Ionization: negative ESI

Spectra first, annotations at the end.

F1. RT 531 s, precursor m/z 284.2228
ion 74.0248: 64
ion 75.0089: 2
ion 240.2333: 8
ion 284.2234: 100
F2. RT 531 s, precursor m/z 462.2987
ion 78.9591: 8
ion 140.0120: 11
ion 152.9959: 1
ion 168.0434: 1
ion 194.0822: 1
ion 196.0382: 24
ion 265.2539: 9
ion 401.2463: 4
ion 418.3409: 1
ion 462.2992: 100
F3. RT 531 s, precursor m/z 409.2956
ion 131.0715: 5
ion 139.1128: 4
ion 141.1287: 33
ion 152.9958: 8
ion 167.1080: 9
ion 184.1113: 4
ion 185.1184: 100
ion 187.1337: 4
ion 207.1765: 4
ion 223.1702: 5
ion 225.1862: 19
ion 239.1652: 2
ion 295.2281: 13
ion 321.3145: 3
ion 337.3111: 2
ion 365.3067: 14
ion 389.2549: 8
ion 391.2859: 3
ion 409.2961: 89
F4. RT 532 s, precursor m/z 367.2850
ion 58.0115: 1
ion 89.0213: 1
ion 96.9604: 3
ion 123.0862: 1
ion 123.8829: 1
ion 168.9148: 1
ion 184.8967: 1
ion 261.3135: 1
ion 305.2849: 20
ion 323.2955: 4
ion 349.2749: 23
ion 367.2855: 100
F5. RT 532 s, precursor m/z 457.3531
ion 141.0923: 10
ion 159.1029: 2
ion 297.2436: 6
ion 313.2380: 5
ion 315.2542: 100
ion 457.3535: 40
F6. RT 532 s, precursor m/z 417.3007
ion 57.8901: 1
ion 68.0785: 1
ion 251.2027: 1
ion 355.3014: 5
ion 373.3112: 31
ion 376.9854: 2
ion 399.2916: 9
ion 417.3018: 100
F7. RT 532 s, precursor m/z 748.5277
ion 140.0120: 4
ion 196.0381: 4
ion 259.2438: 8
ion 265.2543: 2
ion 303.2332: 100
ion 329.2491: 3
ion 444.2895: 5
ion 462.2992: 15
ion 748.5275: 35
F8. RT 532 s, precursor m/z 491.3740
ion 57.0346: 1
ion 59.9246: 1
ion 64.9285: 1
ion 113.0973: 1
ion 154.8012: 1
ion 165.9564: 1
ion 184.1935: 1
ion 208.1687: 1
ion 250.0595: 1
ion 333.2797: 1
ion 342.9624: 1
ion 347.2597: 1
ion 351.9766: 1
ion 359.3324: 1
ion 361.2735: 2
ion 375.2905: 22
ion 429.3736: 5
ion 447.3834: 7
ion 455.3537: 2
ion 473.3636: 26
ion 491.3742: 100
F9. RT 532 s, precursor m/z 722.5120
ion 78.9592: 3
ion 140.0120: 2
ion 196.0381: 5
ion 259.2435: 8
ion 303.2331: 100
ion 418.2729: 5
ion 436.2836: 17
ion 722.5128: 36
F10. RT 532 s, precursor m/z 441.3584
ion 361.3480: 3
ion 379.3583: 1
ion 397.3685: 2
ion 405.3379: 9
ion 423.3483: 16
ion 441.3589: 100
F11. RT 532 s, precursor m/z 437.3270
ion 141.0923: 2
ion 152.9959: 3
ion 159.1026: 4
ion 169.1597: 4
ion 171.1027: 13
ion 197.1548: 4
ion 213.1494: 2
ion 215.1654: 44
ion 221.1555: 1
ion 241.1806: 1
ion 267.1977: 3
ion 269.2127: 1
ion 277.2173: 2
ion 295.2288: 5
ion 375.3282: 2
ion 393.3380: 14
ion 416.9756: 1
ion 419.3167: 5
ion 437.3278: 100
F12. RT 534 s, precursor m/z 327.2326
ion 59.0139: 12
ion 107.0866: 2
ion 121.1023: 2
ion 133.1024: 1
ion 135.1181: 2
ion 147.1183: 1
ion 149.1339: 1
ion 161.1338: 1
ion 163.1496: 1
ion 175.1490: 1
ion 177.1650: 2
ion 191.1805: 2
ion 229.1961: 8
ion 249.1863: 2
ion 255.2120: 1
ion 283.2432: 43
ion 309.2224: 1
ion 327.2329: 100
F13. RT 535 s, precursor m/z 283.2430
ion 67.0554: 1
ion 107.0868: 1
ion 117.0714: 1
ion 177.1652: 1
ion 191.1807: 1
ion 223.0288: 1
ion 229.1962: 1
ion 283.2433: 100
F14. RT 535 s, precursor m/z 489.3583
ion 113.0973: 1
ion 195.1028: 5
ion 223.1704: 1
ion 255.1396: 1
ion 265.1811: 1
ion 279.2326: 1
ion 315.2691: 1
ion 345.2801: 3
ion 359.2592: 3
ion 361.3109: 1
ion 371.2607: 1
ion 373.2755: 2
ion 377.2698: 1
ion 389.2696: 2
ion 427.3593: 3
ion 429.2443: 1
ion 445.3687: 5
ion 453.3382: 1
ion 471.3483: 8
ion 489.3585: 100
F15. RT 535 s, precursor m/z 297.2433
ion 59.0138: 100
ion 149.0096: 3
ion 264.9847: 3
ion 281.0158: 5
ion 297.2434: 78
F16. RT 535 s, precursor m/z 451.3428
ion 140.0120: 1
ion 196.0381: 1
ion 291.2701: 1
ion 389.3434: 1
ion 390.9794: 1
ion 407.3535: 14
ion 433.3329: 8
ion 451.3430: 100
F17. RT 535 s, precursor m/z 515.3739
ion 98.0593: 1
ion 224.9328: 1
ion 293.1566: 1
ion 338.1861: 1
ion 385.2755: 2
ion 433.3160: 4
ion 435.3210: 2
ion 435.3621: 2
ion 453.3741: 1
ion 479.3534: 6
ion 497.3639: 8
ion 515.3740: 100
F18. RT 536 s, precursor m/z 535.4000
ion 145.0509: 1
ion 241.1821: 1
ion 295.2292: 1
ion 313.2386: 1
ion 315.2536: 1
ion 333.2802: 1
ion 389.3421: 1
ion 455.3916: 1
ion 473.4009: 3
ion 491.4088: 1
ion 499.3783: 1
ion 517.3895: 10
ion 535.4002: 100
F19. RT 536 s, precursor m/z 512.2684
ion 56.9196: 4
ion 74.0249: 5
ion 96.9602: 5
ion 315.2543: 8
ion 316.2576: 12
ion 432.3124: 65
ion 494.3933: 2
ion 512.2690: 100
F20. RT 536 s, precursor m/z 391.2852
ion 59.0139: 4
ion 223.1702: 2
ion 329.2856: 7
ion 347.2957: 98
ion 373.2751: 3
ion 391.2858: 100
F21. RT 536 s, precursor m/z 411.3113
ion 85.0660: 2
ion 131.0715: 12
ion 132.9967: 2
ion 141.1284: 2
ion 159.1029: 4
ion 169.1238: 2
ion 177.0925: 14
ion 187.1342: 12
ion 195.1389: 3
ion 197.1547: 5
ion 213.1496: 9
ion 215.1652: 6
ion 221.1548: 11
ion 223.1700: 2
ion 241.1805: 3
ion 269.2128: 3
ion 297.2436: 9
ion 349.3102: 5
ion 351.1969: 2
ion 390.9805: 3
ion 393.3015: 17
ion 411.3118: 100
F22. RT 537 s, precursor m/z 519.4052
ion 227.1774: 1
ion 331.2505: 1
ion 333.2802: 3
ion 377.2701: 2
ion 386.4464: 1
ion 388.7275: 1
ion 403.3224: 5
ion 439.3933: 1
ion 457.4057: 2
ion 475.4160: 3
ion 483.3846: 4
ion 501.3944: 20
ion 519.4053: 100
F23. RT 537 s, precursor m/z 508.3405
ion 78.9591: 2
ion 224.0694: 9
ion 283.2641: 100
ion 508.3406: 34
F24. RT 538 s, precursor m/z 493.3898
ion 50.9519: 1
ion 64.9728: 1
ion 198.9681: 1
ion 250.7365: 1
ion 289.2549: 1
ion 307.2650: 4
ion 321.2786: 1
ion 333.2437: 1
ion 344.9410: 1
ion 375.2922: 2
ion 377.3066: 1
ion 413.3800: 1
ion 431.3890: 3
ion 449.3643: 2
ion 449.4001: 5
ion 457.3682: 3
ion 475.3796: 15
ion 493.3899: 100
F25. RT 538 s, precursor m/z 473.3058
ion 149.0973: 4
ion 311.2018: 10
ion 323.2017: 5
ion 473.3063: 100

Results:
F1 (284.2228): Gly-C14:0, CCCCCCCCCCCCCC(=O)NCC(=O)O or a close isomer (C16H31NO3, [M-H]-).
Peaks: 74.0248 C2H4NO2- | 240.2333 C15H30NO- (CO2 lost) | 284.2234 precursor
Structure candidates for C16H31NO3 [M-H]-, most likely first: Gly-C14:0, CCCCCCCCCCCCCC(=O)NCC(=O)O: 94% | something else: 6%
F2 (462.2987): The ion is C23H45NO6P-. Possibly an in-source product of F7.
Peaks: 78.9591 O3P- | 140.0120 C2H7NO4P- | 196.0382 C5H11NO5P- | 265.2539 C18H33O- | 401.2463 C21H38O5P- (C2H7NO lost) | 462.2992 precursor
F3 (409.2956): Ion C24H41O5-, likely [M-H]- of C24H42O5; structure open.
Peaks: 131.0715 C6H11O3- | 141.1287 C9H17O- | 167.1080 C10H15O2- | 185.1184 C10H17O3- | 223.1702 C14H23O2- | 225.1862 C14H25O2- | 295.2281 C18H31O3- | 365.3067 C23H41O3- (CO2 lost) | 409.2961 precursor
Structure candidates for C24H42O5 [M-H]-, most likely first: 3-(3-hydroxytetradec-2-enoyloxy)dec-2-enoic acid, CCCCCCCCCCCC(O)=CC(=O)OC(=CC(=O)O)CCCCCCC: 11% | CCCCCCCCC12CCCCC1(CCCCCCCC)C(=O)OOOC2=O: 6% | something else: 83%
F4 (367.2850): Ion C22H39O4-, likely [M-H]- of C22H40O4; structure open. Likely class: Fatty Acyls.
Peaks: 305.2849 C21H37O- (CH2O3 lost) | 323.2955 C21H39O2- (CO2 lost) | 349.2749 C22H37O3- (H2O lost) | 367.2855 precursor
F5 (457.3531): Ion C26H49O6-, likely [M-H]- of C26H50O6; structure open. Likely class: Fatty Acyls.
Peaks: 141.0923 C8H13O2- | 297.2436 C18H33O3- | 313.2380 C18H33O4- | 315.2542 C18H35O4- | 457.3535 precursor
F6 (417.3007): Ion C26H41O4-, likely [M-H]- of C26H42O4; structure open.
Peaks: 251.2027 C16H27O2- | 355.3014 C25H39O- (CH2O3 lost) | 373.3112 C25H41O2- (CO2 lost) | 399.2916 C26H39O3- (H2O lost) | 417.3018 precursor
F7 (748.5277): Ion C43H75NO7P-, likely [M-H]- of C43H76NO7P; structure open.
Peaks: 196.0381 C5H11NO5P- | 259.2438 C19H31- | 303.2332 C20H31O2- | 444.2895 C23H43NO5P- | 462.2992 C23H45NO6P- | 748.5275 precursor
F8 (491.3740): Ion C30H51O5-, likely [M-H]- of C30H52O5; structure open.
Peaks: 113.0973 C7H13O- | 333.2797 C22H37O2- | 375.2905 C24H39O3- | 429.3736 C29H49O2- (CH2O3 lost) | 447.3834 C29H51O3- (CO2 lost) | 455.3537 C30H47O3- (2 H2O lost) | 473.3636 C30H49O4- (H2O lost) | 491.3742 precursor
F9 (722.5120): Ion C41H73NO7P-, likely [M-H]- of C41H74NO7P; structure open.
Peaks: 196.0381 C5H11NO5P- | 259.2435 C19H31- | 303.2331 C20H31O2- | 418.2729 C21H41NO5P- | 436.2836 C21H43NO6P- | 722.5128 precursor
F10 (441.3584): Ion C26H49O5-, likely [M-H]- of C26H50O5; structure open.
Peaks: 361.3480 C25H45O- (CH4O4 lost) | 379.3583 C25H47O2- (CH2O3 lost) | 397.3685 C25H49O3- (CO2 lost) | 405.3379 C26H45O3- (2 H2O lost) | 423.3483 C26H47O4- (H2O lost) | 441.3589 precursor
F11 (437.3270): Ion C26H45O5-, likely [M-H]- of C26H46O5; structure open.
Peaks: 141.0923 C8H13O2- | 159.1026 C8H15O3- | 169.1597 C11H21O- | 171.1027 C9H15O3- | 197.1548 C12H21O2- | 215.1654 C12H23O3- | 267.1977 C16H27O3- | 277.2173 C18H29O2- | 295.2288 C18H31O3- | 375.3282 C25H43O2- (CH2O3 lost) | 393.3380 C25H45O3- (CO2 lost) | 419.3167 C26H43O4- (H2O lost) | 437.3278 precursor
F12 (327.2326): FA 22:6, C22H32O2, [M-H]- (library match).
Peaks: 59.0139 C2H3O2- | 107.0866 C8H11- | 121.1023 C9H13- | 133.1024 C10H13- | 135.1181 C10H15- | 147.1183 C11H15- | 149.1339 C11H17- | 161.1338 C12H17- | 163.1496 C12H19- | 175.1490 C13H19- | 177.1650 C13H21- | 191.1805 C14H23- | 229.1961 C17H25- (C5H6O2 lost) | 249.1863 C16H25O2- (C6H6 lost) | 255.2120 C19H27- (C3H4O2 lost) | 283.2432 C21H31- (CO2 lost) | 309.2224 C22H29O- (H2O lost) | 327.2329 precursor
F13 (283.2430): The ion is C21H31-. May be an in-source fragment.
Peaks: 67.0554 C5H7- | 107.0868 C8H11- | 117.0714 C9H9- | 177.1652 C13H21- | 191.1807 C14H23- (C7H8 lost) | 229.1962 C17H25- (C4H6 lost) | 283.2433 precursor
F14 (489.3583): Ion C30H49O5-, likely [M-H]- of C30H50O5; structure open.
Peaks: 113.0973 C7H13O- | 195.1028 C11H15O3- | 223.1704 C14H23O2- | 255.1396 C17H19O2- | 265.1811 C16H25O3- | 279.2326 C18H31O2- | 315.2691 C22H35O- | 345.2801 C23H37O2- | 359.2592 C23H35O3- | 361.3109 C24H41O2- | 373.2755 C24H37O3- | 377.2698 C23H37O4- | 389.2696 C24H37O4- | 427.3593 C29H47O2- (CH2O3 lost) | 445.3687 C29H49O3- (CO2 lost) | 453.3382 C30H45O3- (2 H2O lost) | 471.3483 C30H47O4- (H2O lost) | 489.3585 precursor
F15 (297.2433): Ion C18H33O3-, likely [M-H]- of C18H34O3; structure open.
Peaks: 59.0138 C2H3O2- | 297.2434 precursor
F16 (451.3428): Ion C27H47O5-, likely [M-H]- of C27H48O5; structure open.
Peaks: 389.3434 C26H45O2- (CH2O3 lost) | 407.3535 C26H47O3- (CO2 lost) | 433.3329 C27H45O4- (H2O lost) | 451.3430 precursor
Structure candidates for C27H48O5 [M-H]-, most likely first: CCC(O)CCC1(C)CC(C)C(O)C2C1CC(O)C1(C)C(C(C)CC(C)C(=O)O)CCC21: 11% | 5beta-Bufol, CC(CCCC(C)(O)CO)C1CCC2C3C(O)CC4CC(O)CCC4(C)C3CC(O)C12C: 5% | 5beta-cholestane-3alpha,7alpha,12alpha,24,26-pentol, CC(CO)C(O)CCC(C)C1CCC2C3C(O)CC4CC(O)CCC4(C)C3CC(O)C12C: 4% | 5beta-Cholestane-2beta,3alpha,7alpha,12alpha,26-pentol, CC(CO)CCCC(C)C1CCC2C3C(O)CC4CC(O)C(O)CC4(C)C3CC(O)C12C: 4% | 5b-Cholestane-3a,7a,12a,24,25-pentol, CC(CCC(O)C(C)(C)O)C1CCC2C3C(O)CC4CC(O)CCC4(C)C3CC(O)C12C: 4% | something else: 72%
F17 (515.3739): The ion is C32H51O5-.
Peaks: 385.2755 C25H37O3- | 435.3621 C31H47O- (CH4O4 lost) | 453.3741 C31H49O2- (CH2O3 lost) | 479.3534 C32H47O3- (2 H2O lost) | 497.3639 C32H49O4- (H2O lost) | 515.3740 precursor
F18 (535.4000): The ion is C32H55O6-.
Peaks: 145.0509 C6H9O4- | 313.2386 C18H33O4- | 315.2536 C18H35O4- | 333.2802 C22H37O2- | 389.3421 C26H45O2- | 473.4009 C31H53O3- (CH2O3 lost) | 499.3783 C32H51O4- (2 H2O lost) | 517.3895 C32H53O5- (H2O lost) | 535.4002 precursor
F19 (512.2684): [M-H]- of C26H43NO7S: Sulfoglycolithocholic acid, CC(CCC(=O)NCC(=O)O)C1CCC2C3CCC4CC(OS(=O)(=O)O)CCC4(C)C3CCC12C.
Peaks: 74.0249 C2H4NO2- glycinate | 96.9602 HO4S- hydrogen sulfate | 315.2543 C18H35O4- | 432.3124 C26H42NO4- (SO3 lost) | 512.2690 precursor
Structure candidates for C26H43NO7S [M-H]-, most likely first: Sulfoglycolithocholic acid, CC(CCC(=O)NCC(=O)O)C1CCC2C3CCC4CC(OS(=O)(=O)O)CCC4(C)C3CCC12C: 93% | something else: 7%
F20 (391.2852): Ion C24H39O4-, likely [M-H]- of C24H40O4; structure open.
Peaks: 329.2856 C23H37O- (CH2O3 lost) | 347.2957 C23H39O2- (CO2 lost) | 391.2858 precursor
F21 (411.3113): Ion C24H43O5-, likely [M-H]- of C24H44O5; structure open.
Peaks: 85.0660 C5H9O- | 131.0715 C6H11O3- | 141.1284 C9H17O- | 159.1029 C8H15O3- | 169.1238 C10H17O2- | 177.0925 C11H13O2- | 187.1342 C10H19O3- | 195.1389 C12H19O2- | 197.1547 C12H21O2- | 213.1496 C12H21O3- | 215.1652 C12H23O3- | 221.1548 C14H21O2- | 223.1700 C14H23O2- | 241.1805 C14H25O3- | 269.2128 C16H29O3- | 297.2436 C18H33O3- | 349.3102 C23H41O2- (CH2O3 lost) | 393.3015 C24H41O4- (H2O lost) | 411.3118 precursor
F22 (519.4052): Ion C32H55O5-, likely [M-H]- of C32H56O5; structure open.
Peaks: 333.2802 C22H37O2- | 377.2701 C23H37O4- | 403.3224 C26H43O3- | 439.3933 C31H51O- (CH4O4 lost) | 457.4057 C31H53O2- (CH2O3 lost) | 475.4160 C31H55O3- (CO2 lost) | 483.3846 C32H51O3- (2 H2O lost) | 501.3944 C32H53O4- (H2O lost) | 519.4053 precursor
F23 (508.3405): The ion is C25H51NO7P-. Likely class: Glycerophospholipids.
Peaks: 224.0694 C7H15NO5P- | 283.2641 C18H35O2- | 508.3406 precursor
F24 (493.3898): Ion C30H53O5-, likely [M-H]- of C30H54O5; structure open. Likely class: Fatty Acyls.
Peaks: 307.2650 C20H35O2- | 333.2437 C21H33O3- | 377.3066 C24H41O3- | 413.3800 C29H49O- (CH4O4 lost) | 431.3890 C29H51O2- (CH2O3 lost) | 449.3643 C28H49O4- (C2H4O lost) | 449.4001 C29H53O3- (CO2 lost) | 457.3682 C30H49O3- (2 H2O lost) | 475.3796 C30H51O4- (H2O lost) | 493.3899 precursor
F25 (473.3058): The ion is C32H41O3-. Likely class: Benzene and substituted derivatives.
Peaks: 149.0973 C10H13O- | 311.2018 C21H27O2- | 323.2017 C22H27O2- | 473.3063 precursor
